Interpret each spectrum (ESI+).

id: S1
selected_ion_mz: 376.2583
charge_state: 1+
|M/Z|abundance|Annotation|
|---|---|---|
|376.259|1.000|C21H34N3O3+ precursor|
|358.248|0.031|C21H32N3O2+ (H2O lost)|
|302.186|0.228|C17H24N3O2+ (C4H10O lost)|
|293.185|0.131|C16H25N2O3+ (C5H9N lost)|
|292.201|0.099|C16H26N3O2+ (C5H8O lost)|
|275.175|0.025|C16H23N2O2+|
|219.112|0.009|C12H15N2O2+|
|218.129|0.014|C12H16N3O+|
|210.112|0.009|C11H16NO3+|
|209.128|0.072|C11H17N2O2+|
|57.070|0.087|C4H9+|
ID: Composition C21H34N3O3+; not identified further. Eluted at 4.1 min.

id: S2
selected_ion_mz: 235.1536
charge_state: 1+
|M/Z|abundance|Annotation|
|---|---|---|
|217.159|0.035||
|179.107|0.034||
|177.127|0.074||
|161.132|0.042||
|159.117|0.041||
|147.117|0.044||
|137.096|0.038||
|133.101|0.046|C10H13+|
|123.080|0.070|C8H11O+|
|121.101|0.039||
|119.086|0.077|C9H11+|
|113.060|0.039||
|109.101|0.037||
|107.086|0.054|C8H11+|
|101.060|1.000|C5H9O2+|
|83.085|0.033||
|69.070|0.032||
|59.049|0.222|C3H7O+|
ID: Likely formula C11H22O5 ([M+H]+, ion C11H23O5+). Eluted at 4.1 min.

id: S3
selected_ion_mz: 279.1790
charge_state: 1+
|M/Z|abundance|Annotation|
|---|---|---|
|101.060|0.862|C5H9O2+|
|87.044|1.000|C4H7O2+|
|59.049|0.325|C3H7O+|
ID: Likely formula C13H26O6 ([M+H]+, ion C13H27O6+). Eluted at 4.2 min.

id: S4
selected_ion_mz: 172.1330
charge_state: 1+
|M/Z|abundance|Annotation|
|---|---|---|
|172.133|0.071|C9H18NO2+ precursor|
|99.080|0.036|C6H11O+ (C3H7NO lost)|
|83.049|0.033|C5H7O+ (C4H11NO lost)|
|74.060|1.000|C3H8NO+ (C6H10O lost)|
|56.050|0.033|C3H6N+|
ID: [M+H]+ of C9H17NO2; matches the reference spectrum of CC1(C)CC(=O)CC(C)(C)N1O. Eluted at 4.2 min.

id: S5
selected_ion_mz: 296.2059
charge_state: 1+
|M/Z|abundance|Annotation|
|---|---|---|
|103.075|0.053|C5H11O2+|
|101.060|1.000|C5H9O2+|
|87.044|0.096|C4H7O2+|
|59.049|0.169|C3H7O+|
ID: Composition C13H30NO6+; not identified further. Eluted at 4.2 min.

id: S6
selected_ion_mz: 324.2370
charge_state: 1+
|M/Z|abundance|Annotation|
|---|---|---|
|117.091|0.115|C6H13O2+|
|115.075|0.589|C6H11O2+|
|101.060|0.073|C5H9O2+|
|97.065|0.143|C6H9O+|
|69.070|0.047|C5H9+|
|59.049|1.000|C3H7O+|
|57.034|0.112|C3H5O+|
ID: Composition C15H34NO6+; not identified further. Eluted at 4.2 min.

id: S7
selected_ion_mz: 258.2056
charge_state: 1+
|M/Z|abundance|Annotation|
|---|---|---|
|258.206|0.515|C14H28NO3+ precursor|
|185.154|0.109|C11H21O2+ (C3H7NO lost)|
|172.133|0.149|C9H18NO2+ (C5H10O lost)|
|129.091|0.277|C7H13O2+|
|116.071|0.074|C5H10NO2+|
|99.080|1.000|C6H11O+|
|87.080|0.244|C5H11O+|
|74.060|0.518|C3H8NO+|
|69.070|0.038||
|56.050|0.140|C3H6N+|
ID: Likely formula C14H27NO3 ([M+H]+, ion C14H28NO3+). Eluted at 4.3 min.

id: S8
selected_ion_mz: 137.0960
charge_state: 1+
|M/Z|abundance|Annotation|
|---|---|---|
|137.096|1.000|C9H13O+ precursor|
|122.073|0.073|C8H10O+•|
|119.086|0.024|C9H11+ (H2O lost)|
|110.071|0.046||
|109.101|0.165|C8H13+ (CO lost)|
|109.065|0.041|C7H9O+ (C2H4 lost)|
|97.063|0.020||
|96.056|0.092||
|95.086|0.300|C7H11+ (C2H2O lost)|
|95.060|0.056||
|93.070|0.019|C7H9+ (C2H4O lost)|
|81.070|0.106|C6H9+ (C3H4O lost)|
|79.054|0.020|C6H7+ (C3H6O lost)|
|69.045|0.021||
|67.054|0.091|C5H7+ (C4H6O lost)|
|57.070|0.032|C4H9+ (C5H4O lost)|
|55.042|0.145||
|54.034|0.043||
ID: Composition C9H13O+; not identified further. Eluted at 4.3 min.
Possible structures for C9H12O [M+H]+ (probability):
4-Ethyl-2-methylphenol, CCc1ccc(O)c(C)c1, p=5%
2-Ethyl-6-methylphenol, CCc1cccc(C)c1O, p=4%
Cc1ccc(C(C)O)cc1, p=4%
2-Ethyl-4-methylphenol, CCc1cc(C)ccc1O, p=3%
other, p=84%

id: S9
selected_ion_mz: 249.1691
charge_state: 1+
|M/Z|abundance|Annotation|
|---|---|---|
|115.075|0.641|C6H11O2+|
|97.065|0.259|C6H9O+|
|87.080|0.046|C5H11O+|
|75.044|0.140|C3H7O2+|
|69.070|0.068|C5H9+|
|59.049|1.000|C3H7O+|
|57.034|0.202|C3H5O+|
ID: Likely formula C12H24O5 ([M+H]+, ion C12H25O5+). Eluted at 4.3 min.

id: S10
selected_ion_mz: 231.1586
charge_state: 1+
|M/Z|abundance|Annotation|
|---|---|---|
|175.112|0.050||
|161.096|0.045|C11H13O+ (CH10O3 lost)|
|147.080|0.039||
|135.080|0.060|C9H11O+ (C3H12O3 lost)|
|125.096|0.041|C8H13O+|
|115.075|0.940|C6H11O2+|
|109.101|0.031||
|97.065|0.877|C6H9O+|
|87.080|0.116|C5H11O+|
|87.044|0.033||
|83.085|0.064|C6H11+|
|79.054|0.041|C6H7+|
|75.044|0.167|C3H7O2+|
|69.070|0.298|C5H9+|
|59.049|0.237|C3H7O+|
|57.034|1.000|C3H5O+|
|55.055|0.048|C4H7+|
ID: Composition C12H23O4+; not identified further. Eluted at 4.3 min.

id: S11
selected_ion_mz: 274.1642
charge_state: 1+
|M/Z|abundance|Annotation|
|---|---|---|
|239.128|0.543|C13H19O4+ (H2O + NH3 lost)|
|221.117|0.648|C13H17O3+ (2 H2O + NH3 lost)|
|211.133|0.407|C12H19O3+ (CH5NO2 lost)|
|203.107|0.188|C13H15O2+ (H9NO3 lost)|
|193.122|0.824|C12H17O2+ (CH7NO3 lost)|
|183.138|0.111|C11H19O2+ (C2H5NO3 lost)|
|183.102|0.060|C10H15O3+ (C3H9NO2 lost)|
|175.112|0.261|C12H15O+ (CH9NO4 lost)|
|169.122|0.133|C10H17O2+|
|165.127|0.081|C11H17O+|
|151.112|0.205|C10H15O+|
|147.117|0.166|C11H15+|
|123.117|0.067|C9H15+|
|113.060|1.000|C6H9O2+|
|111.080|0.549|C7H11O+|
|111.044|0.430|C6H7O2+|
|109.065|0.155|C7H9O+|
|101.060|0.570|C5H9O2+|
ID: Composition C13H24NO5+; not identified further. Eluted at 4.3 min.

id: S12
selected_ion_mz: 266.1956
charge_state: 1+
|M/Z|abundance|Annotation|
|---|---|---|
|150.063|0.220||
|149.060|0.111||
|134.068|0.065||
|123.117|0.078|C9H15+|
|122.055|0.364||
|117.091|0.076|C6H13O2+|
|115.075|0.546|C6H11O2+|
|102.063|0.154||
|101.060|0.231|C5H9O2+|
|97.065|0.123|C6H9O+|
|88.047|0.449||
|87.044|0.918|C4H7O2+|
|75.044|0.136|C3H7O2+|
|73.028|0.120|C3H5O2+|
|69.070|0.070|C5H9+|
|59.049|1.000|C3H7O+|
|57.070|0.068|C4H9+|
|57.034|0.108|C3H5O+|
ID: Likely formula C12H24O5 ([M+NH4]+, ion C12H28NO5+). Eluted at 4.3 min.

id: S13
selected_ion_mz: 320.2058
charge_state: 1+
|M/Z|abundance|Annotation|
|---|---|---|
|167.107|0.050|C10H15O2+|
|127.075|0.357|C7H11O2+|
|125.096|0.076|C8H13O+|
|123.080|0.178|C8H11O+|
|113.060|1.000|C6H9O2+|
|111.080|0.098|C7H11O+|
|109.101|0.053|C8H13+|
|109.065|0.065|C7H9O+|
|107.086|0.064|C8H11+|
|101.060|0.225|C5H9O2+|
|99.080|0.311|C6H11O+|
|99.044|0.335|C5H7O2+|
|97.065|0.563|C6H9O+|
|95.086|0.139|C7H11+|
|69.034|0.050|C4H5O+|
|59.049|0.116|C3H7O+|
|57.034|0.087|C3H5O+|
|55.055|0.056|C4H7+|
ID: Composition C15H30NO6+; not identified further. Eluted at 4.4 min.

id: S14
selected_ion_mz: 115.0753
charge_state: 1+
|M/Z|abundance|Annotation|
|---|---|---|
|115.075|0.216|C6H11O2+ precursor|
|97.065|0.445|C6H9O+ (H2O lost)|
|79.054|0.030||
|75.044|0.344|C3H7O2+ (C3H4 lost)|
|69.070|0.137|C5H9+ (CH2O2 lost)|
|59.049|0.151|C3H7O+ (C3H4O lost)|
|57.034|1.000|C3H5O+ (C3H6O lost)|
|55.055|0.063|C4H7+ (C2H4O2 lost)|
ID: Composition C6H11O2+; not identified further. Eluted at 4.4 min.

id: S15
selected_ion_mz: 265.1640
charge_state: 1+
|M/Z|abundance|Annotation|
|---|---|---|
|149.060|0.282|C9H9O2+|
|133.065|0.041|C9H9O+|
|121.028|0.031||
|103.075|0.033||
|101.060|0.647|C5H9O2+|
|89.060|0.075|C4H9O2+|
|87.044|1.000|C4H7O2+|
|59.049|0.206|C3H7O+|
ID: Likely formula C12H24O6 ([M+H]+, ion C12H25O6+). Eluted at 4.4 min.
Possible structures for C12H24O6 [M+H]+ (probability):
18-Crown-6, C1COCCOCCOCCOCCOCCO1, p=52%
2-[2-[2-(2-ethoxyethoxy)ethoxy]ethoxy]ethyl acetate, CCOCCOCCOCCOCCOC(C)=O (in silico), p=5%
other, p=43%

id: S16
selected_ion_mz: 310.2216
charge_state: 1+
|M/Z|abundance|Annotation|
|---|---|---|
|117.091|0.042|C6H13O2+|
|117.018|0.032||
|115.075|0.479|C6H11O2+|
|103.075|0.298|C5H11O2+|
|101.060|0.256|C5H9O2+|
|97.065|0.112|C6H9O+|
|60.053|0.069||
|59.049|1.000|C3H7O+|
|57.034|0.111|C3H5O+|
ID: Likely formula C14H28O6 ([M+NH4]+, ion C14H32NO6+). Eluted at 4.5 min.

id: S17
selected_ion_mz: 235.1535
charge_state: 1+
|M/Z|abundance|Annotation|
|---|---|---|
|115.075|0.363|C6H11O2+|
|103.075|0.116|C5H11O2+|
|101.060|0.621|C5H9O2+|
|97.065|0.171|C6H9O+|
|87.081|0.033||
|75.044|0.077|C3H7O2+|
|69.070|0.054|C5H9+|
|59.049|1.000|C3H7O+|
|57.034|0.160|C3H5O+|
ID: Likely formula C11H22O5 ([M+H]+, ion C11H23O5+). Eluted at 4.5 min.

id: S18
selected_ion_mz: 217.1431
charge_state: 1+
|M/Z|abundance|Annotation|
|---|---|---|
|115.075|0.280|C6H11O2+|
|101.060|1.000|C5H9O2+|
|97.065|0.249|C6H9O+|
|87.080|0.041|C5H11O+|
|83.049|0.040|C5H7O+|
|75.044|0.137|C3H7O2+|
|73.065|0.034||
|69.070|0.080|C5H9+|
|59.049|0.056|C3H7O+|
|57.034|0.355|C3H5O+|
|55.055|0.037||
ID: Likely formula C11H20O4 ([M+H]+, ion C11H21O4+). Eluted at 4.5 min.

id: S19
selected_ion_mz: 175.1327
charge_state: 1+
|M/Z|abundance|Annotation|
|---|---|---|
|59.049|1.000|C3H7O+|
|57.034|0.065|C3H5O+|
ID: Likely formula C9H18O3 ([M+H]+, ion C9H19O3+). Eluted at 4.7 min.
Possible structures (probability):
2,4,6-Triethyl-1,3,5-trioxane, CCC1OC(CC)OC(CC)O1 as [M+H]+, p=30%
2,5,8-trimethyl-1,4,7-trioxonane, CC1COC(C)COC(C)CO1 as [M+H]+, p=5%
2-[2-(2-hydroxypropoxy)propoxy]propan-1-ol, CC(O)COC(C)COC(C)CO as [M+H-H2O]+, p=4%
2,5,9-trimethyl-1,4,7-trioxonane, CC1COCC(C)OC(C)CO1 as [M+H]+, p=3%
2-(2-prop-1-enoxypropoxy)propan-1-ol, CC=COC(C)COC(C)CO as [M+H]+, p=3%
other, p=55%

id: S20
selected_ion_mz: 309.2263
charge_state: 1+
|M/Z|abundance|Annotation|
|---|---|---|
|117.091|0.070|C6H13O2+|
|59.049|1.000|C3H7O+|
|57.034|0.076|C3H5O+|
ID: Likely formula C15H32O6 ([M+H]+, ion C15H33O6+). Eluted at 4.8 min.
Possible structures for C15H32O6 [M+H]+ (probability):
PPG (5), CC(O)COC(C)COC(C)COC(C)COC(C)CO, p=28%
CC(O)COCC(C)OC(C)COCC(C)OC(C)CO, p=8%
CC(O)COC(C)COCC(C)OCC(C)OCC(C)O, p=4%
OCCCOCCCOCCCOCCCOCCCO, p=3%
other, p=57%

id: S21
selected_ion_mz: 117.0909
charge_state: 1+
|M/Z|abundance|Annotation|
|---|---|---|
|59.049|1.000|C3H7O+ (C3H6O lost)|
ID: Composition C6H13O2+; not identified further. May be an in-source fragment. Eluted at 4.8 min.

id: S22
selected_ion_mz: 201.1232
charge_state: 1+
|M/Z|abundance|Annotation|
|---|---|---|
|156.102|0.051|C8H14NO2+ (CH3NO lost)|
|153.115|0.091||
|138.091|1.000|C8H12NO+ (CH5NO2 lost)|
|136.112|0.075||
|111.068|0.789||
|98.060|0.231|C5H8NO+|
|96.081|0.043|C6H10N+|
|94.065|0.142|C6H8N+|
|81.070|0.036||
|59.049|0.057|C3H7O+|
ID: Ion formula probably C9H17N2O3+. Eluted at 4.8 min.

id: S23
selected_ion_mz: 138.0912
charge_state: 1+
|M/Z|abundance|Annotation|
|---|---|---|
|138.091|1.000|C8H12NO+ precursor|
|123.068|0.022||
|121.089|0.090|C8H11N+•|
|120.081|0.459|C8H10N+ (H2O lost)|
|110.096|0.028|C7H12N+ (CO lost)|
|110.060|0.020|C6H8NO+ (C2H4 lost)|
|96.081|0.214|C6H10N+ (C2H2O lost)|
|96.044|0.018||
|95.049|0.020|C6H7O+ (C2H5N lost)|
|94.065|0.075|C6H8N+ (C2H4O lost)|
|93.070|0.102|C7H9+ (CH3NO lost)|
|91.054|0.030|C7H7+ (CH5NO lost)|
|84.044|0.341|C4H6NO+ (C4H6 lost)|
|81.057|0.031||
|80.049|0.030|C5H6N+ (C3H6O lost)|
|79.054|0.057|C6H7+ (C2H5NO lost)|
|56.050|0.021|C3H6N+ (C5H6O lost)|
|55.055|0.087|C4H7+ (C4H5NO lost)|
ID: Ion formula probably C8H12NO+. Possibly an in-source product of S22. Eluted at 4.8 min.

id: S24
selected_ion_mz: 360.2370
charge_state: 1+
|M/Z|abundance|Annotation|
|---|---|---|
|360.237|0.151|C18H34NO6+ precursor|
|216.123|1.000|C10H18NO4+|
|176.092|0.167|C7H14NO4+|
|159.065|0.190|C7H11O4+|
|129.091|0.098|C7H13O2+|
|123.117|0.085|C9H15+|
|115.039|0.051|C5H7O3+|
|103.075|0.054|C5H11O2+|
|102.091|0.050|C5H12NO+|
|85.065|0.059|C5H9O+|
|84.081|0.040||
|73.028|0.276|C3H5O2+|
|59.049|0.049|C3H7O+|
ID: Ion formula probably C18H34NO6+. Eluted at 4.9 min.

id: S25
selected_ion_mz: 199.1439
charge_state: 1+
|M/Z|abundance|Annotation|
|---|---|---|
|199.144|0.170|C10H19N2O2+ precursor|
|169.146|0.081||
|154.123|0.551|C9H16NO+ (CH3NO lost)|
|153.138|0.050|C9H17N2+ (CH2O2 lost)|
|140.107|0.142|C8H14NO+ (C2H5NO lost)|
|136.112|0.653|C9H14N+ (CH5NO2 lost)|
|128.107|0.176|C7H14NO+ (C3H5NO lost)|
|126.091|0.086|C7H12NO+ (C3H7NO lost)|
|124.125|0.621||
|121.101|0.072|C9H13+ (CH6N2O2 lost)|
|113.083|1.000||
|112.076|0.111|C6H10NO+ (C4H9NO lost)|
|109.101|0.218|C8H13+ (C2H6N2O2 lost)|
|98.060|0.109|C5H8NO+|
|96.081|0.187|C6H10N+|
|81.070|0.087|C6H9+|
|70.065|0.117|C4H8N+|
|58.065|0.124|C3H8N+|
ID: Composition C10H19N2O2+; not identified further. Eluted at 5.0 min.

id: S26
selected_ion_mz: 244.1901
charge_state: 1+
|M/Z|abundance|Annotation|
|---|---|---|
|244.190|0.808|C13H26NO3+ precursor|
|188.128|0.044||
|144.102|1.000|C7H14NO2+|
|123.117|0.075|C9H15+|
|104.071|0.370|C4H10NO2+|
|87.044|0.323|C4H7O2+|
|85.065|0.092|C5H9O+|
|81.070|0.036|C6H9+|
|57.070|0.036|C4H9+|
ID: Level 3: related to the [M+H]+ ion of 4-Hydroxy-1-(2-hydroxyethyl)-2,2,6,6-tetramethylpiperidine, CC1(C)CC(O)CC(C)(C)N1CCO, with +C2H2O (+42.0106 Da). So [M+H]+ of C13H25NO3. Treat the relationship as a lead only. Eluted at 5.0 min.

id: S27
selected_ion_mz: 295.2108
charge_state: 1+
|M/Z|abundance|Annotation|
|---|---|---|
|103.075|0.208|C5H11O2+|
|59.049|1.000|C3H7O+|
|57.034|0.036||
ID: Likely formula C14H30O6 ([M+H]+, ion C14H31O6+). Eluted at 5.0 min.
Possible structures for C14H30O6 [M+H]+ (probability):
COCCOCCCOCCCOCCOCCOC (in silico), p=8%
CC(O)COCC(C)OCCOC(C)COCC(C)O, p=6%
CC(O)COC(C)COCCOCC(C)OCC(C)O, p=5%
OCCCOCCCOCCCOCCOCCCO (in silico), p=3%
other, p=78%

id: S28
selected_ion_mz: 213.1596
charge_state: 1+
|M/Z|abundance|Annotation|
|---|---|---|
|213.159|0.156|C11H21N2O2+ precursor|
|154.123|0.572|C9H16NO+ (C2H5NO lost)|
|153.138|0.105|C9H17N2+ (C2H4O2 lost)|
|140.107|0.089|C8H14NO+ (C3H7NO lost)|
|139.003|0.146||
|136.112|0.699|C9H14N+ (C2H7NO2 lost)|
|128.107|0.498|C7H14NO+ (C4H7NO lost)|
|127.099|1.000||
|124.125|0.838||
|121.101|0.114|C9H13+ (C2H8N2O2 lost)|
|111.104|0.111||
|110.096|0.289|C7H12N+|
|109.101|0.373|C8H13+|
|96.081|0.180|C6H10N+|
|95.086|0.101|C7H11+|
|84.081|0.085|C5H10N+|
|81.070|0.107|C6H9+|
|70.065|0.592|C4H8N+|
ID: Likely formula C11H20N2O2 ([M+H]+, ion C11H21N2O2+). Eluted at 5.0 min.

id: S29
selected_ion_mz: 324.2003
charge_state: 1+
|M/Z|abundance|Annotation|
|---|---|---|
|202.107|0.458||
|145.050|0.211|C6H9O4+|
|143.094|0.207||
|137.096|0.262|C9H13O+|
|131.070|0.908|C6H11O3+|
|123.117|0.468|C9H15+|
|123.080|0.266|C8H11O+|
|113.060|0.406|C6H9O2+|
|102.091|0.382||
|101.060|0.447|C5H9O2+|
|99.044|0.312|C5H7O2+|
|97.065|1.000|C6H9O+|
|95.085|0.775|C7H11+|
|84.081|0.218||
|81.070|0.454|C6H9+|
|67.054|0.334|C5H7+|
|59.049|0.369|C3H7O+|
|55.055|0.321|C4H7+|
ID: Composition C14H30NO7+; not identified further. Eluted at 5.1 min.

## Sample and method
Mass spectrometer: Thermo Exactive Plus Orbitrap
Run type: blank
Method: HILIC, positive mode
Data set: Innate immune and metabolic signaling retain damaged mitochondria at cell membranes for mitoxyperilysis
